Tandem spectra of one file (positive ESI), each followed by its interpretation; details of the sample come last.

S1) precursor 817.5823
391.2800 6
389.2690 18 C24H37O4+
374.2776 11
373.2736 49 C24H37O3+
372.2543 8
371.2573 21 C24H35O3+
359.2567 6 C23H35O3+
356.2635 35
355.2631 100 C24H35O2+
354.2475 8
353.2433 29
341.2479 8 C23H33O2+
337.2505 10
335.2283 7
229.1622 6
207.1396 6
196.1358 6
147.1156 7
Interpretation: Ion formula C48H81O10+; adduct and structure open. Confidence 1.00. tR 4.6 min.
Chance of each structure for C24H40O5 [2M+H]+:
Muricholic acid, CC(CCC(=O)O)C1CCC2C3C(O)C(O)C4CC(O)CCC4(C)C3CCC12C 30%
CC(CCC(=O)O)C1CCC2C3C(O)CC4CC(O)CCC4(C)C3C(O)CC12C 7%
other 63%

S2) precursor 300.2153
300.2148 5 C16H30NO4+ (precursor)
255.2100 3
254.2100 13
189.0932 3
188.0904 24
143.0889 7
142.0856 76 C7H12NO2+
129.0735 9
128.0705 100 C6H10NO2+
101.0792 3
100.0760 33 C5H10NO+
82.0659 2
Interpretation: C16H30NO4+; most likely C16H29NO4 as [M+H]+. No structure assigned. Class: Carboxylic acids and derivatives. Confidence 0.98. tR 4.5 min.
Chance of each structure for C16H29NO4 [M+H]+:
4-(2-ethylhexoxy)-4-oxo-2-pyrrolidin-1-ylbutanoic acid, CCCCC(CC)COC(=O)CC(C(=O)O)N1CCCC1 22%
CCCCC(CC)COC(=O)CCN1CCCC1C(=O)O (in silico) 8%
other 70%

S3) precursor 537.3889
537.3889 100 C30H53N2O6+ (precursor)
535.3734 6
520.3816 13
519.3788 43 C30H51N2O5+ loss of H2O
503.3750 5
502.3704 29
501.3677 88 C30H49N2O4+ loss of 2 H2O
484.3575 7
483.3576 17 C30H47N2O3+ loss of 3 H2O
355.2639 3
337.2511 12
319.2415 5
211.1464 3
161.1316 4 C12H17+
147.1129 38 C6H15N2O2+
130.0863 21 C6H12NO2+
129.1022 27 C6H13N2O+
84.0819 7
Interpretation: C30H53N2O6+; most likely C30H52N2O6 as [M+H]+. No structure assigned. Class: Steroids and steroid derivatives. Confidence 0.98. tR 4.0 min.

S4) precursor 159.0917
159.0901 9 C10H11N2+ (precursor)
157.0764 4
143.0700 7
142.0657 16 C10H8N+ loss of NH3
140.0515 5
133.0652 3
132.0816 46 C9H10N+ loss of HCN
131.0671 11
130.0941 4
130.0645 81 C9H8N+ loss of CH3N
119.0703 3
117.0571 100 C8H7N+•
116.0581 8
115.0546 47 C9H7+ loss of CH4N2
107.0825 3
105.0702 5 C8H9+ loss of C2H2N2
91.0581 4
89.0350 3
Interpretation: Ion formula C10H11N2+; adduct and structure open. Class: Indoles and derivatives. Possibly formed in the source. Confidence 1.00. tR 0.8 min.

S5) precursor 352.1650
207.1157 5
170.0597 26 C11H8NO+
160.0933 19
159.0919 100 C10H11N2+
149.0942 4
147.0611 6
146.0956 7
146.0616 14
145.0797 5
144.0812 39 C10H10N+
143.0708 5
142.0660 9 C10H8N+
133.0835 7
132.0808 45 C9H10N+
131.0818 5
130.0656 26 C9H8N+
120.0839 7
117.0596 4
Interpretation: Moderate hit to Trp-Phe, NC(Cc1c[nH]c2ccccc12)C(=O)NC(Cc1ccccc1)C(=O)O; C20H21N3O3 as [M+H]+. The formula is firmer than the structure. tR 3.4 min.

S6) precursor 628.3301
416.2212 23
415.2184 100 C18H31N4O7+
397.2081 7
318.1654 7 C13H24N3O6+
302.1338 8 C12H20N3O6+
285.1263 8
284.1236 58 C12H18N3O5+
261.1438 6 C11H21N2O5+
256.1291 8 C11H18N3O4+
243.1331 19 C11H19N2O4+
214.1185 6 C9H16N3O3+
197.1283 6 C10H17N2O2+
187.0716 11 C7H11N2O4+
186.1239 24 C8H16N3O2+
169.0973 4 C8H13N2O2+
159.0762 4
155.0818 24 C7H11N2O2+
127.0868 5 C6H11N2O+
Interpretation: C27H46N7O10+; most likely C27H45N7O10 as [M+H]+. No structure assigned. Confidence 0.99. tR 2.9 min.
Chance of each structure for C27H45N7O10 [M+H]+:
CCC(C)C(NC(=O)C(CCC(=O)O)NC(=O)CNC(=O)C1CCCN1C(=O)C(NC(=O)C(N)CC(N)=O)C(C)C)C(=O)O (in silico) 8%
CC(C)CC(NC(=O)C(CCC(=O)O)NC(=O)CNC(=O)C1CCCN1C(=O)C(NC(=O)C(N)CC(N)=O)C(C)C)C(=O)O (in silico) 3%
other 89%

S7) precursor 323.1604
262.1182 5
245.1277 2
209.1246 3
206.0563 4
191.1177 2
182.0809 9 C9H12NO3+
175.0806 2
165.1069 2
165.0726 17
164.0704 100 C9H10NO2+
150.0917 2
140.0714 3
138.0949 2
137.0778 9
136.0762 77 C8H10NO+
124.0742 13
112.1113 2
96.0841 3
Interpretation: Ion formula C16H23N2O5+; adduct and structure open. Confidence 0.98. tR 3.1 min.

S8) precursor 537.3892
537.3893 100 C30H53N2O6+ (precursor)
520.3821 18
519.3786 52 C30H51N2O5+ loss of H2O
502.3716 18
501.3677 57 C30H49N2O4+ loss of 2 H2O
484.3589 5
483.3571 13 C30H47N2O3+ loss of 3 H2O
355.2625 4
337.2518 13
319.2416 4
173.1310 3
161.1333 3 C12H17+
159.1172 5 C12H15+
148.1160 3
147.1133 51 C6H15N2O2+
130.0863 37 C6H12NO2+
129.1022 34 C6H13N2O+
84.0824 12
Interpretation: C30H53N2O6+; most likely C30H52N2O6 as [M+H]+. No structure assigned. Class: Steroids and steroid derivatives. Confidence 0.98. tR 4.0 min.

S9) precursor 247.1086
202.1059 5
201.1022 20 C12H13N2O+ loss of CH2O2
184.0755 4 C12H10NO+ loss of CH5NO2
160.0748 11 C10H10NO+ loss of C3H5NO2
159.0637 11
158.0593 100 C10H8NO+ loss of C3H7NO2
157.0760 4
146.0623 11
144.0809 5 C10H10N+
142.0647 4
141.1038 5
133.0443 3
132.0806 4 C9H10N+
132.0449 14 C8H6NO+
131.0682 7
130.0649 58 C9H8N+
115.0539 3
103.0550 3
Interpretation: C13H15N2O3+; most likely C13H14N2O3 as [M+H]+. No structure assigned. Confidence 0.91. tR 0.6 min.
Chance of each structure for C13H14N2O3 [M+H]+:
CC1NC(C(=O)O)CC12C(=O)Nc1ccccc12 (in silico) 10%
CC1NC(C)C2(OC1=O)C(=O)Nc1ccccc12 (in silico) 3%
other 87%

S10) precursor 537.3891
537.3889 100 C30H53N2O6+ (precursor)
520.3821 14
519.3783 38 C30H51N2O5+ loss of H2O
502.3710 18
501.3681 51 C30H49N2O4+ loss of 2 H2O
484.3601 6
483.3572 18 C30H47N2O3+ loss of 3 H2O
355.2634 4
338.2544 4
337.2516 13
319.2411 6
199.1480 3 C15H19+
161.1323 5 C12H17+
159.1168 4 C12H15+
147.1130 40 C6H15N2O2+
130.0862 32 C6H12NO2+
129.1023 30 C6H13N2O+
84.0820 9
Interpretation: C30H53N2O6+; most likely C30H52N2O6 as [M+H]+. No structure assigned. Confidence 0.98. tR 3.9 min.

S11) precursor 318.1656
243.1335 8 C11H19N2O4+ loss of C2H5NO2
198.1322 8
197.1278 50 C10H17N2O2+
170.0589 8
159.0769 49 C6H11N2O3+
142.0658 13
141.0653 70 C6H9N2O2+
132.1013 23 C6H14NO2+
132.0791 11
130.0627 10
129.0666 11 C5H9N2O2+
124.0409 26
114.0554 14 C5H8NO2+
113.0710 12 C5H9N2O+
102.0558 100 C4H8NO2+
96.0441 11 C5H6NO+
86.0976 9
84.0462 17
Interpretation: C13H24N3O6+; most likely C13H23N3O6 as [M+H]+. No structure assigned. Class: Carboxylic acids and derivatives. Confidence 0.95. tR 0.6 min.
Chance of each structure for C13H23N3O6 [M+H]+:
Gly-Glu-Leu, CC(C)CC(NC(=O)C(CCC(=O)O)NC(=O)CN)C(=O)O 11%
Gly-Glu-Ile, CCC(C)C(NC(=O)C(CCC(=O)O)NC(=O)CN)C(=O)O 8%
other 81%

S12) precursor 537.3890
537.3900 100 C30H53N2O6+ (precursor)
535.3723 2
520.3795 6
519.3780 13 C30H51N2O5+ loss of H2O
502.3707 3
501.3665 9
484.3600 3
483.3576 13 C30H47N2O3+ loss of 3 H2O
337.2523 5
319.2397 4
229.1542 4 C11H21N2O3+
213.1258 4
199.1453 3
185.1350 2
147.1131 31 C6H15N2O2+
130.0864 18 C6H12NO2+
129.1025 30 C6H13N2O+
84.0817 9 C5H10N+
Interpretation: C30H53N2O6+; most likely C30H52N2O6 as [M+H]+. No structure assigned. Class: Steroids and steroid derivatives. Confidence 0.96. tR 3.8 min.

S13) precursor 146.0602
146.0575 3
144.0694 2
143.0689 3
135.0630 3
120.0635 2
119.0687 12
118.0648 75 C8H8N+ loss of CO
117.1116 8
117.0572 100 C8H7N+•
116.0467 3
94.0406 4
92.0604 18
91.0551 90 C7H7+ loss of C2HNO
90.0468 19 C7H6+•
89.0588 2
89.0387 9 C7H5+ loss of C2H3NO
Interpretation: Ion formula C9H8NO+; adduct and structure open. Confidence 1.00. tR 3.1 min.

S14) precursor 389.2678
353.2481 100 C24H33O2+ loss of 2 H2O
341.2435 24
211.1477 31 C16H19+
201.1624 25
199.1467 25
197.1310 22
185.1313 27
175.1106 25
173.1328 23 C13H17+
171.1159 24 C13H15+
161.1322 24 C12H17+
161.0985 20
159.1160 45 C12H15+
157.1024 25
147.1175 34 C11H15+
145.1013 39 C11H13+
133.1009 32 C10H13+
119.0875 23
Interpretation: Ion formula C24H37O4+; adduct and structure open. Class: Steroids and steroid derivatives. Confidence 1.00. tR 3.9 min.

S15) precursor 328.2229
311.1971 23 C16H27N2O4+ loss of NH3
230.1560 11
229.1540 46 C11H21N2O3+ loss of C5H9NO
214.1626 15
213.1593 100 C11H21N2O2+
196.1336 20 C11H18NO2+
195.1480 9
171.1500 8 C9H19N2O+
170.1184 7 C9H16NO2+
170.0586 5
168.1557 13
168.1380 11 C10H18NO+
167.1843 7
167.1541 74 C10H19N2+
136.0777 7
116.0720 73
100.0750 14 C5H10NO+
86.0986 15
Interpretation: C16H30N3O4+; most likely C16H29N3O4 as [M+H]+. No structure assigned. Confidence 0.96. tR 2.8 min.
Chance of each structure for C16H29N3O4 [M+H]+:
Val-Leu-Pro, CC(C)CC(NC(=O)C(N)C(C)C)C(=O)N1CCCC1C(=O)O 6%
Val-Ile-Pro, CCC(C)C(NC(=O)C(N)C(C)C)C(=O)N1CCCC1C(=O)O 4%
other 90%

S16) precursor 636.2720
521.2015 10 C27H29N4O7+
475.1946 11
360.1897 26
301.1554 18 C17H21N2O3+
277.0861 57
263.1404 14
260.0707 10
259.0741 40 C10H15N2O4S+
245.1296 70
218.1352 13
217.1332 100 C13H17N2O+
213.0891 11
197.0649 11
196.0604 59 C9H10NO4+
185.0923 18 C8H13N2O3+
159.0890 9
120.0820 11
116.0714 22 C5H10NO2+
Interpretation: C29H42N5O9S+; most likely C29H41N5O9S as [M+H]+. No structure assigned. Class: Polypeptides. Confidence 0.93. tR 3.2 min.
Chance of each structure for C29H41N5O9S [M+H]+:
CS(=O)CCC(NC(=O)C(N)CCC(=O)O)C(=O)N1CCCC1C(=O)NC(Cc1ccccc1)C(=O)N1CCCC1C(=O)O (in silico) 14%
other 86%

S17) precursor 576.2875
459.2074 6 C19H31N4O9+
347.1252 8
346.1243 50 C13H20N3O8+
328.1131 6 C13H18N3O7+
318.1296 5 C12H20N3O7+
259.0935 5 C10H15N2O6+
241.0815 5 C10H13N2O5+
231.1685 6
218.0844 13
217.0812 100 C8H13N2O5+
215.1396 20 C10H19N2O3+
213.1225 4
197.1269 11 C8H15N5O+•
190.0914 6
189.0874 63 C7H13N2O4+
171.0761 10 C7H11N2O3+
126.0564 6
102.0559 6 C4H8NO2+
Interpretation: C24H42N5O11+; most likely C24H41N5O11 as [M+H]+. No structure assigned. Confidence 0.97. tR 2.6 min.

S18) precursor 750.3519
750.3517 22 C40H45FN9O5+ (precursor)
634.2745 27
633.2698 56
615.2603 23
605.2770 20
521.1881 26 C32H26FN2O4+
520.1879 100
502.1768 49
484.1668 25
391.1461 42
373.1351 42
355.1240 21
346.1254 76 C14H16N7O4+
328.1135 29
259.0908 33
244.0937 28
226.0809 18
217.0817 50 C8H13N2O5+
Interpretation: Best formula C40H44FN9O5 as [M+H]+; not identified further. tR 2.6 min.

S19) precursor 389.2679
371.2592 50 C24H35O3+ loss of H2O
353.2475 100 C24H33O2+ loss of 2 H2O
335.2362 35 C24H31O+ loss of 3 H2O
253.1946 24 C19H25+
252.1865 35 C19H24+•
225.1610 23
211.1483 49 C16H19+
199.1480 26 C15H19+
197.1321 31 C15H17+
185.1320 22 C14H17+
173.1321 22 C13H17+
171.1157 22
159.1166 35 C12H15+
157.0998 25
147.1167 27 C11H15+
145.1015 24 C11H13+
131.0867 21
105.0703 23 C8H9+
Interpretation: Ion formula C24H37O4+; adduct and structure open. Confidence 1.00. tR 4.0 min.

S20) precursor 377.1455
377.1455 18 C17H21N4O6+ (precursor)
360.1370 1
359.1365 3
297.0935 1
245.0950 1
244.0893 11
243.0871 100
218.0914 3 C11H12N3O2+
217.0785 2
216.0765 15 C11H10N3O2+
214.0966 1 C12H12N3O+
200.0819 6 C11H10N3O+
198.0653 6 C11H8N3O+
190.0970 2 C10H12N3O+
173.0882 2
172.0872 23 C10H10N3+
136.0772 1
120.0817 3
Interpretation: [M+H]+ of Riboflavin (C17H20N4O6); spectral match. C(O)(C(O)CO)C(O)Cn1c2nc(=O)nc(O)c-2nc2cc(C)c(C)cc21. (Organoheterocyclic compounds > Pteridines and derivatives). tR 2.8 min.

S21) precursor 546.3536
546.3528 93 C30H48N3O6+ (precursor)
530.3507 1
529.3444 8
528.3417 19 C30H46N3O5+ loss of H2O
511.3350 5
510.3326 9 C30H44N3O4+ loss of 2 H2O
501.3405 2
500.3489 3
492.3219 3
482.3352 1
464.3288 1
337.2512 2
157.0797 7
156.0770 100 C6H10N3O2+
111.0731 2
110.0716 31 C5H8N3+
Interpretation: C30H48N3O6+; most likely C30H47N3O6 as [M+H]+. No structure assigned. Class: Steroids and steroid derivatives. Confidence 0.98. tR 3.9 min.
Chance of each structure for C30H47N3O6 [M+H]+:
His-CA, CC(CCC(=O)NC(Cc1cnc[nH]1)C(=O)O)C1CCC2C3C(O)CC4CC(O)CCC4(C)C3CC(O)C12C 14%
His-bMCA, CC(CCC(=O)NC(Cc1cnc[nH]1)C(=O)O)C1CCC2C3C(O)C(O)C4CC(O)CCC4(C)C3CCC12C (in silico) 8%
other 78%

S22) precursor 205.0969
188.0704 9 C11H10NO2+ loss of NH3
170.0601 20 C11H8NO+ loss of H2O + NH3
160.0756 4
159.0916 11 C10H11N2+ tryptophan immonium
147.0632 8
146.0601 60 C9H8NO+ loss of C2H5NO
145.0837 4
144.0803 39 C10H10N+ loss of CH3NO2
143.0728 56 C10H9N+•
142.0651 25 C10H8N+ loss of CH5NO2
132.0809 27 C9H10N+ (piece *Cc1c[nH]c2ccccc12)
130.0653 18 C9H8N+ indolylmethyl (quinolinium)
119.0687 10
118.0654 100 C8H8N+ (piece *c1c[nH]c2ccccc12)
117.0584 18
116.0583 4
115.0546 25 C9H7+ loss of C2H6N2O2
91.0555 9
Interpretation: C11H12N2O2, seen as [M+H]+. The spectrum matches Tryptophan, NC(Cc1c[nH]c2ccccc12)C(=O)O (MSI level 2). Belongs to Indoles and derivatives. tR 0.8 min.

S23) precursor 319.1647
259.1436 6 C15H19N2O2+ loss of C2H4O2
231.1491 3
195.0843 7
194.0809 53 C10H12NO3+
177.0754 2
176.0699 16 C10H10NO2+
167.0904 5
166.0860 60 C9H12NO2+
149.0801 13
148.0756 100 C9H10NO+
136.0751 4 C8H10NO+
135.0669 10
134.0603 22 C8H8NO+
132.0813 4
124.0758 5 C7H10NO+
120.0816 4
107.0729 3
106.0661 9
Interpretation: Ion formula C17H23N2O4+; adduct and structure open. Confidence 0.99. tR 3.8 min.

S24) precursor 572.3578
536.3359 10 C33H46NO5+ loss of 2 H2O
519.3276 5
518.3271 15 C33H44NO4+ loss of 3 H2O
355.2634 7 C24H35O2+
338.2560 7
337.2520 27 C24H33O+
319.2418 11 C24H31+
264.1221 5 C14H18NO4+
213.1639 6 C16H21+
199.1473 6 C15H19+
183.0838 10
182.0808 100 C9H12NO3+
165.0543 50 C9H9O3+
161.1322 6 C12H17+
159.1169 5 C12H15+
137.0789 6
136.0757 46 C8H10NO+
123.0467 4
Interpretation: [M+H]+ of C33H49NO7: Tyr-CA, CC(CCC(=O)NC(Cc1ccc(O)cc1)C(=O)O)C1CCC2C3C(O)CC4CC(O)CCC4(C)C3CC(O)C12C, or an isomer much like it. Class: Steroids and steroid derivatives. Confidence 0.94. tR 4.7 min.
Chance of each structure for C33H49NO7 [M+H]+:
Tyr-CA, CC(CCC(=O)NC(Cc1ccc(O)cc1)C(=O)O)C1CCC2C3C(O)CC4CC(O)CCC4(C)C3CC(O)C12C 41%
CC(CCC(=O)NC(Cc1ccc(O)cc1)C(=O)O)C1C(O)CC2C3C(O)CC4CC(O)CCC4(C)C3CCC21C (in silico) 3%
other 56%

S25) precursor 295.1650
295.1650 5 C15H23N2O4+ (precursor)
251.0903 4
210.0687 6
174.0594 5
161.1062 5
158.0582 5
150.0750 6
146.0861 5
144.0818 5
137.0813 7
136.0759 100 C8H10NO+
120.0813 17 C8H10N+
120.0488 7
119.0495 17 C8H7O+
117.0571 6
110.0686 4
91.0561 27
87.0524 4
Interpretation: C15H23N2O4+; most likely C15H22N2O4 as [M+H]+. No structure assigned. Confidence 0.93. tR 1.7 min.

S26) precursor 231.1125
231.1137 4 C13H15N2O2+ (precursor)
169.0854 11
168.0798 32
167.0719 6
159.0976 10
158.0960 100 C11H12N+ loss of C2H3NO2
157.0872 21
156.0792 17
154.0650 16 C11H8N+ loss of C2H7NO2
146.0596 12 C9H8NO+ loss of C4H7NO
144.0794 15
143.0729 71 C10H9N+•
142.0645 7 C10H8N+ loss of C3H7NO2
131.0682 5
130.0652 16 C9H8N+ indolylmethyl (quinolinium)
129.0720 5
118.0660 7 C8H8N+
115.0564 6
Interpretation: [M+H]+ of Tetrahydroharman-3-carboxylic acid (C13H14N2O2); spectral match. C1c2c([nH]c3ccccc23)C(C)NC1C(=O)O. Belongs to Alkaloids and derivatives > Harmala alkaloids. tR 1.7 min.

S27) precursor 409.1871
205.0969 9 C11H13N2O2+
189.0735 11
188.0703 100 C11H10NO2+
170.0611 3
159.0917 5 C10H11N2+
147.0635 3
146.0601 29 C9H8NO+
144.0807 8 C10H10N+
132.0802 2
118.0654 3
Interpretation: Ion formula C22H25N4O4+; adduct and structure open. Class: Indoles and derivatives. Confidence 0.99. tR 0.8 min.
Chance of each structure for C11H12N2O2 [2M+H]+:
Tryptophan, NC(Cc1c[nH]c2ccccc12)C(=O)O 30%
other 70%

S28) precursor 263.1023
217.0995 21
201.1000 15
199.0861 26 C12H11N2O+ loss of CH2O2 + H2O
188.0716 32 C11H10NO2+ loss of C2H5NO2
174.0545 34 C10H8NO2+ loss of C3H7NO2
173.0707 16 C10H9N2O+ loss of C3H6O3
171.0927 15
158.0600 48 C10H8NO+
157.0759 33 C10H9N2+
156.0746 13
154.0669 13
146.0611 39
144.0807 36 C10H10N+
132.0802 19 C9H10N+
132.0450 74 C8H6NO+
130.0652 100 C9H8N+
120.0813 73 C8H10N+
103.0542 13 C8H7+
Interpretation: C13H15N2O4+ fits the precursor and fragments; [M+H]+ of C13H14N2O4. Structure not assigned. tR 1.4 min.

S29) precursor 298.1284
280.1164 11
262.1064 33 C14H16NO4+ loss of 2 H2O
235.1156 17
234.1115 100 C13H16NO3+ loss of CH2O2 + H2O
216.1019 25 C13H14NO2+ loss of CH6O4
198.0913 20 C13H12NO+
174.0888 7
162.0907 17 C10H12NO+
156.0798 26 C11H10N+
144.0801 11 C10H10N+
134.0962 8 C9H12N+
132.0807 29 C9H10N+
131.0574 20
130.0650 21 C9H8N+
120.0812 46 C8H10N+
105.0716 7
103.0557 12
91.0563 9
Interpretation: C14H20NO6+; most likely C14H19NO6 as [M+H]+. No structure assigned. Confidence 0.99. tR 0.5 min.
Chance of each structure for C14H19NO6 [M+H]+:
O=C(O)C(Cc1ccccc1)NCC1(O)OCC(O)C1O 28%
O=CC(NC(Cc1ccccc1)C(=O)O)C(O)C(O)CO (in silico) 5%
O=C(O)C(Cc1ccccc1)N=CC(O)C(O)C(O)CO (in silico) 3%
other 64%

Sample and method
Species: Mus musculus
Instrument: impact
Run details: health: healthy; extract: methanol-water (1:1); material: caecum tissue; method: C18 RP-UHPLC, Bruker Maxis Impact, positive ESI
Study: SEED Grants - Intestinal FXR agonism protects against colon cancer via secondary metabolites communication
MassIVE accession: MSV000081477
